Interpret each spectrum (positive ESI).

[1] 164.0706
- major, above 33% of base peak: 122.0599 [C7H8NO+ loss of C2H2O]	164.0703 [C9H10NO2+ precursor]	118.0652 [C8H8N+ loss of CH2O2]	146.0601 [C9H8NO+ loss of H2O]
- moderate, 8-33%: 94.0649 [C6H8N+ loss of C3H2O2]	104.0490	91.0545	117.0570 [C8H7N+•]	119.0487 [C8H7O+ loss of CH3NO]	116.0494	136.0765 [C8H10NO+ loss of CO]
- minor, below 8%: 123.0625	119.0669	93.0572	103.0546 [C8H7+ loss of CH3NO2]	105.0469	134.0607	128.0483	84.9603	105.0694 [C8H9+ loss of CHNO2]	144.0484	89.0380	162.0527	95.0501	106.0636	95.0700	77.0365
-> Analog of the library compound (O=C1CCc2ccc(O)cc2O1); mass difference -0.9840, +HN -O. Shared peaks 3, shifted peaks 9. Formula C9H9NO2, [M+H]+. The formula is firmer than the structure. Retention time: 3.1 min.

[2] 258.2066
- major, above 33% of base peak: 240.1961 [C14H26NO2+ loss of H2O]	222.1856 [C14H24NO+ loss of 2 H2O]	258.2065 [C14H28NO3+ precursor]
- moderate, 8-33%: 241.1995
- minor, below 8%: 95.0855	81.0701 [C6H9+]	223.1891	70.0649 [C4H8N+]	109.1006	121.1026	93.0690 [C7H9+]	79.0535 [C6H7+]
-> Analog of swainsonine (OC1CN2CCCC(O)C2C1O); mass difference +84.0939, +C6H12. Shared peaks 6, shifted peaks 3. Likely C14H27NO3, observed as [M+H]+. The link is tentative. Retention time: 3.2 min.

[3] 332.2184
- major, above 33% of base peak: 173.1278 [C8H17N2O2+]	86.0961 [C5H12N+]
- moderate, 8-33%: 120.0799 [C8H10N+]	174.1302	175.1183	129.1014 [C6H13N2O+]	121.0652 [C8H9O+]	84.0816 [C5H10N+]	131.0853 [C10H11+]	128.1076 [C7H14NO+]	110.0714 [C5H8N3+]	123.0793	159.0927	84.0444 [C4H6NO+]	330.2101
- minor, below 8%: 136.0745	147.0789	223.1500	129.0695 [C10H9+]	172.0987	201.1244	156.0751	188.0720	87.0561 [C3H7N2O+]	144.0789	132.1012 [C6H14NO2+]	149.0574	219.1376 [C14H19O2+]	107.0863 [C8H11+]	171.0917 [C11H11N2+]	197.1240	150.0655 [C7H8N3O+]	87.0994	195.0858	209.1297	267.0536
-> C15H30N3O5+; most likely C15H29N3O5 as [M+H]+. No structure assigned. Likely class: Carboxylic acids and derivatives. Retention time: 3.3 min.
Chance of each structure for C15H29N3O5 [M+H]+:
- Ser-Leu-Leu, CC(C)CC(NC(=O)C(CC(C)C)NC(=O)C(N)CO)C(=O)O, p=0.08
- Ser-Leu-Ile, CCC(C)C(NC(=O)C(CC(C)C)NC(=O)C(N)CO)C(=O)O, p=0.05
- Ser-Ile-Ile, CCC(C)C(NC(=O)C(NC(=O)C(N)CO)C(C)CC)C(=O)O, p=0.05
- Ser-Ile-Leu, CCC(C)C(NC(=O)C(N)CO)C(=O)NC(CC(C)C)C(=O)O, p=0.04
- not listed, p=0.78

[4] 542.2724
- major, above 33% of base peak: 236.1125 [C9H18NO6+]	187.1436 [C9H19N2O2+]	279.1701 [C15H23N2O3+]	265.1551 [C14H21N2O3+]
- moderate, 8-33%: 313.1770 [C15H25N2O5+]	295.1653 [C15H23N2O4+]	458.2304 [C24H32N3O6+ loss of CH8O4]	218.1027 [C9H16NO5+]	349.1970 [C15H29N2O7+]	331.1872 [C15H27N2O6+]	199.1440 [C10H19N2O2+]	293.1491 [C15H21N2O4+]	215.1398 [C10H19N2O3+]	279.1350 [C14H19N2O4+]	200.0925 [C9H14NO4+]	86.0966 [C5H12N+]	221.1298	251.1382 [C13H19N2O3+]	269.1509 [C13H21N2O4+]	152.0705 [C8H10NO2+]	237.1166	184.0599 [C8H10NO4+]	166.0852 [C9H12NO2+]	169.1340 [C9H17N2O+]	120.0812 [C8H10N+]	249.1232 [C13H17N2O3+]	211.1440 [C11H19N2O2+]	136.0771
- minor, below 8%: 341.1711 [C16H25N2O6+]	253.1543 [C13H21N2O3+]	323.1584 [C16H23N2O5+]	459.2318	297.1465	266.1577	227.1382 [C11H19N2O3+]	377.1891
-> C25H40N3O10+; most likely C25H39N3O10 as [M+H]+. No structure assigned. Likely class: Carboxylic acids and derivatives. Retention time: 3.3 min.
Chance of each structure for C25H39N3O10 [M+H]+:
- CC(C)CC(NC(=O)C(NCC(=O)C(O)C(O)C(O)CO)C(C)O)C(=O)NC(Cc1ccccc1)C(=O)O (in silico), p=0.15
- CCC(C)C(NC(=O)C(NCC(=O)C(O)C(O)C(O)CO)C(C)O)C(=O)NC(Cc1ccccc1)C(=O)O (in silico), p=0.03
- not listed, p=0.82

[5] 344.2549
- major, above 33% of base peak: 86.0966 [C5H12N+]	229.1545 [C11H21N2O3+]	185.1639 [C10H21N2O+]
- moderate, 8-33%: 72.0807 [C4H10N+]	70.0656 [C4H8N+]	187.1445 [C9H19N2O2+]	230.1567	142.1224 [C8H16NO+]	87.1002	120.0809 [C8H10N+]
- minor, below 8%: 116.0693	69.0702 [C5H9+]	84.0792	233.1483 [C10H21N2O4+]	110.0715 [C5H8N3+]	152.1084	183.1519	119.0849 [C9H11+]	215.1386 [C10H19N2O3+]	169.1355	159.0893	130.0658 [C9H8N+]	187.0880	245.1864 [C12H25N2O3+ loss of C5H9NO]	211.1471 [C16H19+]	126.0547 [C6H8NO2+]	74.0605 [C3H8NO+]	186.1674	197.1244	132.0990	109.1008 [C8H13+]	125.1056	136.0798	129.1001	207.1113	93.0695
-> C17H34N3O4+; most likely C17H33N3O4 as [M+H]+. No structure assigned. Retention time: 3.3 min.

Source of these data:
Source: Mus musculus
Instrument: maXis
Preparation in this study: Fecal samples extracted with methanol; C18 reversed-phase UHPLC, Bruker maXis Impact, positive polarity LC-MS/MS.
Sample metadata: extract: methanol; method: C18 RP-UHPLC, positive mode, maXis Impact; material: feces
Title: SEED Mouse Fecal
